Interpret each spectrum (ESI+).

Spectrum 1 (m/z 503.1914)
peakList = [(85.029,7,"C4H5O2+"),(91.055,5),(105.070,8,"C8H9+"),(115.054,4),(119.086,5),(122.036,9),(133.065,4,"C9H9O+"),(137.060,100,"C8H9O2+"),(161.060,15,"C10H9O2+"),(175.076,31,"C11H11O2+"),(187.076,9,"C12H11O2+"),(191.086,7,"C15H11+"),(199.076,9,"C13H11O2+"),(203.086,5,"C16H11+"),(219.081,9,"C16H11O+"),(231.080,6,"C17H11O+"),(247.076,4,"C17H11O2+"),(251.107,11,"C17H15O2+"),(279.101,10,"C18H15O3+"),(291.102,10,"C19H15O3+"),(311.128,19,"C19H19O4+"),(323.128,12,"C20H19O4+")]
Best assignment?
[M+H-H2O]+, C26H32O11, COc1cc(C2Oc3c(OC)cc(C=CCO)cc3C2CO)ccc1OC1OC(CO)C(O)C(O)C1O, Dehydrodiconiferyl alcohol 4-O-beta-D-glucopyranoside [level 2] No standard was run, so an isomer is possible. CE 27.5.

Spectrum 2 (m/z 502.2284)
peakList = [(67.055,18,"C5H7+"),(69.034,100,"C4H5O+"),(71.050,57,"C4H7O+"),(81.034,25,"C5H5O+"),(85.029,41,"C4H5O2+"),(85.065,27,"C5H9O+"),(87.008,20,"C3H3O3+"),(91.055,38,"C7H7+"),(97.029,18,"C5H5O2+"),(105.070,21,"C8H9+"),(109.029,24,"C6H5O2+"),(117.070,28,"C9H9+"),(119.086,28,"C9H11+"),(127.039,32,"C6H7O3+"),(129.070,39,"C10H9+"),(131.086,33,"C10H11+"),(143.086,19,"C11H11+"),(157.101,19,"C12H13+"),(159.117,19,"C12H15+"),(219.139,49,"C14H19O2+"),(219.174,27),(455.317,25)]
Best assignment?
Ion C23H36NO11+, likely [M+NH4]+ of C23H32O11; structure open. (p = 0.98). CE 27.5.

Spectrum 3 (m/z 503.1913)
peakList = [(69.034,9,"C4H5O+"),(71.050,9,"C4H7O+"),(85.029,16,"C4H5O2+"),(91.055,7,"C7H7+"),(95.086,8,"C7H11+"),(97.029,8,"C5H5O2+"),(105.070,10,"C8H9+"),(119.086,9,"C9H11+"),(122.037,9),(137.060,100,"C8H9O2+"),(145.101,8,"C11H13+"),(161.060,11,"C10H9O2+"),(175.075,32,"C11H11O2+"),(199.075,14,"C13H11O2+"),(203.086,9,"C16H11+"),(219.081,8,"C16H11O+"),(231.081,9,"C17H11O+"),(251.107,8,"C17H15O2+"),(291.102,12,"C19H15O3+"),(311.128,14,"C19H19O4+"),(323.127,22),(455.315,17)]
Annotation?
The ion is C26H31O10+. Likely class: 2-arylbenzofuran flavonoids. (p = 1.00). CE 27.5.

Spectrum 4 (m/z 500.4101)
peakList = [(62.061,100,"C2H8NO+"),(67.055,13,"C5H7+"),(69.071,9,"C5H9+"),(69.089,19),(81.071,21,"C6H9+"),(93.071,14,"C7H9+"),(95.086,52,"C7H11+"),(105.070,10,"C8H9+"),(107.086,30,"C8H11+"),(109.101,30,"C8H13+"),(119.086,16,"C9H11+"),(121.101,34,"C9H13+"),(123.117,12,"C9H15+"),(133.101,17,"C10H13+"),(135.117,18,"C10H15+"),(147.117,10,"C11H15+"),(149.132,11,"C11H17+"),(159.117,9,"C12H15+"),(161.133,12,"C12H17+"),(189.164,9,"C14H21+"),(482.399,41,"C32H52NO2+ (H2O lost)"),(500.412,69,"C32H54NO3+ precursor")]
Identity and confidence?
The ion is C32H54NO3+. (p = 1.00). CE 27.5.

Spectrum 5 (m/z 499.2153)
peakList = [(55.055,1),(69.034,1),(69.070,1),(81.071,2,"C6H9+"),(85.065,1),(93.070,2,"C7H9+"),(95.086,2,"C7H11+"),(105.070,1),(107.086,1),(109.102,1),(119.086,1,"C9H11+"),(121.102,1),(133.101,1),(159.117,1),(245.065,1),(251.162,6,"C13H24NaO3+"),(279.156,3),(395.206,1),(413.215,13,"C19H34NaO8+ (C3H2O3 lost)"),(455.225,33,"C21H36NaO9+ (CO2 lost)"),(456.229,2),(499.215,100,"C22H36NaO11+ precursor")]
Identity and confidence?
Ion C22H36NaO11+, likely [M+Na]+ of C22H36O11; structure open. (p = 0.97). CE 27.5.

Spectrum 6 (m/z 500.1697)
peakList = [(58.996,9,"C2H3S+"),(76.022,40,"C2H6NS+"),(79.055,9,"C6H7+"),(84.045,10,"C4H6NO+"),(91.055,4),(103.055,10,"C8H7+"),(105.070,71,"C8H9+"),(115.054,15,"C9H7+"),(116.017,10,"C4H6NOS+"),(118.041,5),(130.050,5,"C5H8NO3+"),(133.065,61,"C9H9O+"),(142.032,4),(143.060,5,"C9H7N2+"),(144.011,5,"C5H6NO2S+"),(161.060,100,"C10H9O2+"),(162.022,19,"C5H8NO3S+"),(162.063,4),(179.049,40,"C5H11N2O3S+"),(193.086,55,"C11H13O3+"),(233.059,11,"C8H13N2O4S+"),(308.091,35,"C10H18N3O6S+")]
What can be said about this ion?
Ion C21H30N3O9S+, likely [M+H]+ of C21H29N3O9S; structure open. Likely class: Carboxylic acids and derivatives. (p = 0.96). CE 27.5.
Possible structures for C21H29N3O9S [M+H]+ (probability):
S-sinapylglutathione, COc1cc(C=CCSCC(NC(=O)CCC(N)C(=O)O)C(=O)NCC(=O)O)cc(OC)c1O (43%)
sinapyl-glutathione, COc1cc(C=CCNC(CCC(=O)NC(CS)C(=O)NCC(=O)O)C(=O)O)cc(OC)c1O (6%)
something else (51%)

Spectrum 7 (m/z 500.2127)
peakList = [(53.039,23,"C4H5+"),(55.019,36,"C3H3O+"),(65.040,27,"C5H5+"),(69.034,33,"C4H5O+"),(71.050,100,"C4H7O+"),(81.034,57,"C5H5O+"),(85.029,54,"C4H5O2+"),(87.008,26,"C3H3O3+"),(91.055,46,"C7H7+"),(103.055,36,"C8H7+"),(105.018,24,"C3H5O4+"),(105.070,32,"C8H9+"),(109.029,26,"C6H5O2+"),(111.081,70,"C7H11O+"),(115.054,28,"C9H7+"),(127.039,30,"C6H7O3+"),(128.062,74,"C10H8+•"),(129.070,62,"C10H9+"),(143.085,35,"C11H11+"),(155.086,23,"C12H11+"),(199.112,82,"C14H15O+"),(217.123,43,"C14H17O2+")]
Best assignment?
Ion C23H34NO11+, likely [M+NH4]+ of C23H30O11; structure open. (p = 0.97). CE 27.5.

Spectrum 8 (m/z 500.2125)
peakList = [(53.039,33,"C4H5+"),(55.019,50,"C3H3O+"),(69.034,41,"C4H5O+"),(71.050,100,"C4H7O+"),(79.055,26,"C6H7+"),(81.034,71,"C5H5O+"),(85.029,64,"C4H5O2+"),(87.008,41,"C3H3O3+"),(91.055,47,"C7H7+"),(97.029,37,"C5H5O2+"),(103.055,33,"C8H7+"),(105.019,23,"C3H5O4+"),(105.070,38,"C8H9+"),(111.081,69,"C7H11O+"),(117.070,22,"C9H9+"),(127.039,36,"C6H7O3+"),(128.062,56,"C10H8+•"),(129.070,47,"C10H9+"),(141.070,26,"C11H9+"),(143.085,30,"C11H11+"),(199.112,80,"C14H15O+"),(217.122,41,"C14H17O2+")]
Best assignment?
Ion C23H34NO11+, likely [M+NH4]+ of C23H30O11; structure open. (p = 0.98). CE 27.5.

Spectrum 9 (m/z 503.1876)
peakList = [(53.039,3),(61.029,3),(69.034,22,"C4H5O+"),(71.050,6,"C4H7O+"),(81.034,22,"C5H5O+"),(85.029,17,"C4H5O2+"),(86.097,3),(97.029,6,"C5H5O2+"),(99.045,7,"C5H7O2+"),(127.039,4),(133.076,4,"C8H9N2+"),(149.096,13,"C10H13O+"),(161.071,8,"C9H9N2O+"),(163.087,6,"C9H11N2O+"),(167.107,4,"C10H15O2+"),(189.066,6,"C10H9N2O2+"),(191.081,6,"C10H11N2O2+"),(207.077,100,"C10H11N2O3+"),(208.080,3),(323.124,36,"C15H19N2O6+"),(341.134,83,"C15H21N2O7+"),(342.138,4)]
Which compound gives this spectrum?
Ion C21H31N2O12+, likely [M+H]+ of C21H30N2O12; structure open. (p = 0.91). CE 27.5.

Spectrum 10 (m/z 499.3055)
peakList = [(81.071,36,"C6H9+"),(91.055,34,"C7H7+"),(93.071,36,"C7H9+"),(95.086,48,"C7H11+"),(105.070,64,"C8H9+"),(107.086,47,"C8H11+"),(109.102,29,"C8H13+"),(119.086,100,"C9H11+"),(131.086,54,"C10H11+"),(133.101,47,"C10H13+"),(143.086,36,"C11H11+"),(145.101,90,"C11H13+"),(157.101,57,"C12H13+"),(159.117,61,"C12H15+"),(171.117,39,"C13H15+"),(173.133,50,"C13H17+"),(183.117,58,"C14H15+"),(185.133,82,"C14H17+"),(187.148,77,"C14H19+"),(199.148,47,"C15H19+"),(201.164,30,"C15H21+"),(435.289,52,"C29H39O3+ (CH2O2 + H2O lost)")]
Annotation?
The ion is C30H43O6+. (p = 1.00). CE 27.5.

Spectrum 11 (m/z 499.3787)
peakList = [(55.055,36,"C4H7+"),(69.071,26,"C5H9+"),(81.071,48,"C6H9+"),(83.086,46,"C6H11+"),(93.070,43,"C7H9+"),(95.086,67,"C7H11+"),(105.070,48,"C8H9+"),(107.086,62,"C8H11+"),(109.102,43,"C8H13+"),(119.086,68,"C9H11+"),(121.102,60,"C9H13+"),(133.101,58,"C10H13+"),(135.117,48,"C10H15+"),(145.101,31,"C11H13+"),(147.117,60,"C11H15+"),(159.117,26,"C12H15+"),(189.164,100,"C14H21+"),(217.159,33,"C15H21O+"),(421.347,32,"C30H45O+ (C2H6O3 lost)"),(471.384,28,"C31H51O3+ (CO lost)"),(481.368,25,"C32H49O3+ (H2O lost)"),(499.379,96,"C32H51O4+ precursor")]
What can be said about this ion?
The ion is C32H51O4+. Likely class: Prenol lipids. (p = 1.00). CE 27.5.

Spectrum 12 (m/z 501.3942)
peakList = [(67.055,24,"C5H7+"),(69.071,24,"C5H9+"),(79.055,19,"C6H7+"),(81.071,48,"C6H9+"),(93.071,36,"C7H9+"),(95.086,79,"C7H11+"),(105.070,31,"C8H9+"),(107.086,49,"C8H11+"),(109.102,48,"C8H13+"),(119.086,50,"C9H11+"),(121.101,46,"C9H13+"),(123.117,17,"C9H15+"),(133.101,38,"C10H13+"),(135.117,37,"C10H15+"),(147.117,26,"C11H15+"),(159.117,16,"C12H15+"),(189.164,75,"C14H21+"),(191.180,17,"C14H23+"),(201.164,18,"C15H21+"),(219.175,57,"C15H23O+"),(233.154,16,"C15H21O2+"),(483.386,100,"C32H51O3+ (H2O lost)")]
What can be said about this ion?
The ion is C32H53O4+. (p = 1.00). CE 27.5.

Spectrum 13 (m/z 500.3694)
peakList = [(67.055,3),(69.071,2),(74.061,5,"C3H8NO+"),(81.071,5,"C6H9+"),(86.097,100,"C5H12N+"),(93.070,3),(95.086,4),(107.086,2),(120.066,5,"C4H10NO3+"),(130.050,4,"C5H8NO3+"),(143.118,2),(164.930,2),(215.140,10,"C10H19N2O3+"),(233.150,6,"C10H21N2O4+"),(272.160,3),(482.358,5)]
What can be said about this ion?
Ion C26H50N3O6+, likely [M+H]+ of C26H49N3O6; structure open. (p = 0.96). CE 27.5.
Possible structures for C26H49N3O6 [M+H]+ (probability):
CCCCCCCCCCCCCC(=O)NCC(=O)NC(CC(C)C)C(=O)NC(C(=O)O)C(C)O (in silico) (13%)
something else (87%)

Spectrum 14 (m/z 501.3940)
peakList = [(67.055,21,"C5H7+"),(69.071,17,"C5H9+"),(79.055,16,"C6H7+"),(81.071,26,"C6H9+"),(91.055,15,"C7H7+"),(93.071,34,"C7H9+"),(95.086,49,"C7H11+"),(105.070,23,"C8H9+"),(107.086,48,"C8H11+"),(109.102,28,"C8H13+"),(119.086,19,"C9H11+"),(121.101,34,"C9H13+"),(133.101,19,"C10H13+"),(135.117,24,"C10H15+"),(145.101,16,"C11H13+"),(147.117,20,"C11H15+"),(149.132,24,"C11H17+"),(159.117,20,"C12H15+"),(201.164,20,"C15H21+"),(203.179,27),(251.200,19),(423.362,100,"C30H47O+ (C2H6O3 lost)")]
Annotation?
The ion is C32H53O4+. (p = 1.00). CE 27.5.

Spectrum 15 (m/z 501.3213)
peakList = [(81.071,40,"C6H9+"),(91.055,38,"C7H7+"),(93.070,45,"C7H9+"),(95.050,34,"C6H7O+"),(95.086,40,"C7H11+"),(105.070,72,"C8H9+"),(107.086,44,"C8H11+"),(119.086,73,"C9H11+"),(131.086,64,"C10H11+"),(133.101,37,"C10H13+"),(143.085,46,"C11H11+"),(145.101,84,"C11H13+"),(157.101,49,"C12H13+"),(159.117,49,"C12H15+"),(171.117,34,"C13H15+"),(173.133,45,"C13H17+"),(185.133,65,"C14H17+"),(187.148,52,"C14H19+"),(199.148,42,"C15H19+"),(203.143,54,"C14H19O+"),(219.138,28,"C14H19O2+"),(501.321,100,"C30H45O6+ precursor")]
What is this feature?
The ion is C30H45O6+. (p = 1.00). CE 27.5.

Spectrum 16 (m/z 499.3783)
peakList = [(69.071,29,"C5H9+"),(81.071,34,"C6H9+"),(93.071,38,"C7H9+"),(95.086,63,"C7H11+"),(105.070,24,"C8H9+"),(107.086,53,"C8H11+"),(109.102,32,"C8H13+"),(119.086,38,"C9H11+"),(121.065,20,"C8H9O+"),(121.101,54,"C9H13+"),(123.117,22,"C9H15+"),(133.101,21,"C10H13+"),(137.133,19,"C10H17+"),(145.101,19,"C11H13+"),(149.096,50,"C10H13O+"),(177.164,28,"C13H21+"),(201.164,19,"C15H21+"),(243.174,21),(271.206,24,"C19H27O+"),(331.227,22,"C21H31O3+"),(439.361,27),(499.380,100,"C32H51O4+ precursor")]
Annotation?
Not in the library, but it fragments like Methyl glycyrrhetinate (COC(=O)C1(C)CCC2(C)CCC3(C)C(=CC(=O)C4C5(C)CCC(O)C(C)(C)C5CCC43C)C2C1) offset by +14.0157 = +CH2. 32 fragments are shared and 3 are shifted. So [M+H]+ of C32H50O4. Probably one more CH2 (methylated form or homolog); the site is not known. The scaffold is a hypothesis. CE 27.5.

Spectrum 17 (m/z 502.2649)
peakList = [(67.055,8,"C5H7+"),(79.055,7,"C6H7+"),(81.071,11,"C6H9+"),(85.029,5,"C4H5O2+"),(91.055,8,"C7H7+"),(93.070,13,"C7H9+"),(95.086,33,"C7H11+"),(105.070,17,"C8H9+"),(107.086,25,"C8H11+"),(109.102,11,"C8H13+"),(117.070,9,"C9H9+"),(119.086,28,"C9H11+"),(121.101,15,"C9H13+"),(131.086,28,"C10H11+"),(133.101,9,"C10H13+"),(135.117,7,"C10H15+"),(145.101,59,"C11H13+"),(159.117,42,"C12H15+"),(173.133,33,"C13H17+"),(201.164,100,"C15H21+"),(219.174,72,"C15H23O+"),(455.317,10)]
Identity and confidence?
Ion C24H40NO10+, likely [M+NH4]+ of C24H36O10; structure open. Likely class: Prenol lipids. (p = 0.95). CE 27.5.

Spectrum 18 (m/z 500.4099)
peakList = [(67.055,28,"C5H7+"),(69.071,25,"C5H9+"),(81.071,43,"C6H9+"),(93.070,42,"C7H9+"),(95.086,100,"C7H11+"),(105.070,41,"C8H9+"),(107.086,62,"C8H11+"),(109.102,74,"C8H13+"),(119.086,52,"C9H11+"),(121.065,56,"C8H9O+"),(121.101,58,"C9H13+"),(123.117,28,"C9H15+"),(133.101,45,"C10H13+"),(135.117,61,"C10H15+"),(147.117,38,"C11H15+"),(149.133,27,"C11H17+"),(161.133,21,"C12H17+"),(189.164,55,"C14H21+"),(205.195,74,"C15H25+"),(217.159,39,"C15H21O+"),(233.154,78,"C15H21O2+"),(423.365,69)]
Which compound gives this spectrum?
The ion is C32H54NO3+. (p = 1.00). CE 27.5.

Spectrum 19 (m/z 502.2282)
peakList = [(67.055,22,"C5H7+"),(69.034,100,"C4H5O+"),(71.050,46,"C4H7O+"),(81.034,26,"C5H5O+"),(85.029,31,"C4H5O2+"),(87.008,20,"C3H3O3+"),(91.055,50,"C7H7+"),(93.070,23,"C7H9+"),(95.086,20,"C7H11+"),(105.070,30,"C8H9+"),(109.029,19,"C6H5O2+"),(117.070,20,"C9H9+"),(119.086,41,"C9H11+"),(127.039,28,"C6H7O3+"),(129.070,24,"C10H9+"),(131.086,28,"C10H11+"),(145.101,23,"C11H13+"),(157.101,22,"C12H13+"),(159.117,24,"C12H15+"),(203.143,35,"C14H19O+"),(219.138,58,"C14H19O2+"),(455.316,84)]
Identity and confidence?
Ion C23H36NO11+, likely [M+NH4]+ of C23H32O11; structure open. (p = 0.99). CE 27.5.

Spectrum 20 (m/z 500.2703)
peakList = [(57.034,7,"C3H5O+"),(69.034,11,"C4H5O+"),(69.071,6,"C5H9+"),(70.066,14),(71.050,18,"C4H7O+"),(73.029,14,"C3H5O2+"),(79.055,5,"C6H7+"),(81.071,27,"C6H9+"),(85.029,34,"C4H5O2+"),(86.097,7),(93.070,17,"C7H9+"),(95.086,9,"C7H11+"),(97.029,18,"C5H5O2+"),(107.086,17,"C8H11+"),(115.039,7,"C5H7O3+"),(127.039,15,"C6H7O3+"),(133.049,11,"C5H9O4+"),(135.117,23,"C10H15+"),(145.049,13,"C6H9O4+"),(153.127,100,"C10H17O+"),(163.060,10,"C6H11O5+"),(259.080,8)]
What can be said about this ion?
Ion C21H42NO12+, likely [M+NH4]+ of C21H38O12; structure open. (p = 0.97). CE 27.5.

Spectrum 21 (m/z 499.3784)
peakList = [(69.071,21,"C5H9+"),(81.071,41,"C6H9+"),(91.055,22,"C7H7+"),(93.070,29,"C7H9+"),(95.086,46,"C7H11+"),(105.070,27,"C8H9+"),(107.086,46,"C8H11+"),(109.102,31,"C8H13+"),(119.086,64,"C9H11+"),(121.065,37,"C8H9O+"),(121.102,39,"C9H13+"),(123.117,27,"C9H15+"),(133.101,41,"C10H13+"),(135.117,55,"C10H15+"),(145.101,32,"C11H13+"),(147.116,29,"C11H15+"),(175.149,25,"C13H19+"),(189.165,59,"C14H21+"),(235.169,22),(243.174,34,"C17H23O+"),(481.367,28,"C32H49O3+ (H2O lost)"),(499.382,100,"C32H51O4+ precursor")]
Identity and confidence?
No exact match. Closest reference: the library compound, C=C(C)C1CCC2(COC(C)=O)CCC3(C)C(CCC4C5(C)CCC(=O)C(C)(C)C5CCC43C)C12 ([M+H]+ 483.3833), shifted by +15.9949 (+O). 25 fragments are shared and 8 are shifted. Formula C32H50O4, [M+H]+. Most simply an extra oxygen (hydroxylated or oxidized form), position undetermined. The link is tentative. CE 27.5.

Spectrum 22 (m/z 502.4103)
peakList = [(55.055,9,"C4H7+"),(57.034,11,"C3H5O+"),(57.071,29,"C4H9+"),(62.061,8),(67.055,85,"C5H7+"),(69.071,8,"C5H9+"),(69.088,9),(69.092,8),(71.086,21,"C5H11+"),(81.071,20,"C6H9+"),(83.086,10,"C6H11+"),(85.102,11,"C6H13+"),(95.086,21,"C7H11+"),(107.086,4,"C8H11+"),(109.102,73,"C8H13+"),(119.086,6,"C9H11+"),(173.118,24,"C9H17O3+"),(229.143,100,"C12H21O4+"),(299.062,5),(313.274,95,"C19H37O3+"),(314.276,6),(467.373,50,"C28H51O5+ (H2O + NH3 lost)")]
Best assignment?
Tentative composition C28H56NO6+. CE 27.5.

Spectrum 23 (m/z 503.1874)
peakList = [(69.034,21,"C4H5O+"),(71.050,6,"C4H7O+"),(72.081,3),(81.034,23,"C5H5O+"),(85.029,20,"C4H5O2+"),(86.097,5,"C5H12N+"),(97.029,8,"C5H5O2+"),(99.045,7,"C5H7O2+"),(127.039,4,"C6H7O3+"),(133.076,4),(145.050,3),(149.096,9,"C10H13O+"),(161.071,8,"C9H9N2O+"),(163.087,7,"C9H11N2O+"),(167.106,3),(189.066,7,"C10H9N2O2+"),(191.081,5,"C10H11N2O2+"),(207.076,100,"C10H11N2O3+"),(208.079,3),(323.124,41,"C15H19N2O6+"),(341.134,84,"C15H21N2O7+"),(342.138,5)]
What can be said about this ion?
Ion C21H31N2O12+, likely [M+H]+ of C21H30N2O12; structure open. (p = 0.91). CE 27.5.

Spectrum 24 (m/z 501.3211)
peakList = [(81.071,32,"C6H9+"),(91.055,37,"C7H7+"),(93.070,32,"C7H9+"),(95.086,37,"C7H11+"),(105.070,79,"C8H9+"),(107.086,32,"C8H11+"),(119.086,72,"C9H11+"),(131.086,71,"C10H11+"),(133.101,38,"C10H13+"),(143.086,49,"C11H11+"),(145.101,100,"C11H13+"),(157.101,54,"C12H13+"),(159.117,54,"C12H15+"),(161.096,30,"C11H13O+"),(171.117,30,"C13H15+"),(173.133,56,"C13H17+"),(185.132,69,"C14H17+"),(187.148,56,"C14H19+"),(189.127,37,"C13H17O+"),(199.148,43,"C15H19+"),(203.143,66,"C14H19O+"),(501.321,46,"C30H45O6+ precursor")]
What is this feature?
Ion C30H45O6+, likely [M+H]+ of C30H44O6; structure open. (p = 0.74). CE 27.5.

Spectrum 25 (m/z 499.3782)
peakList = [(69.071,12,"C5H9+"),(81.071,28,"C6H9+"),(91.055,14,"C7H7+"),(93.070,29,"C7H9+"),(95.086,40,"C7H11+"),(99.081,26,"C6H11O+"),(105.070,29,"C8H9+"),(107.086,45,"C8H11+"),(109.102,22,"C8H13+"),(119.086,71,"C9H11+"),(121.101,26,"C9H13+"),(133.101,39,"C10H13+"),(135.117,51,"C10H15+"),(145.101,19,"C11H13+"),(147.117,27,"C11H15+"),(159.117,22,"C12H15+"),(161.133,15,"C12H17+"),(189.164,100,"C14H21+"),(217.159,20,"C15H21O+"),(235.169,22,"C15H23O2+"),(481.368,18,"C32H49O3+ (H2O lost)"),(499.378,88,"C32H51O4+ precursor")]
What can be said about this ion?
The ion is C32H51O4+. Likely class: Prenol lipids. (p = 1.00). CE 27.5.

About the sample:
Species named by the depositors: Platycodon grandiflorus
Instrument: Q Exactive
Data set: Reference metabolome of Platycodon grandiflorus, several tissues, redundant spectra removed
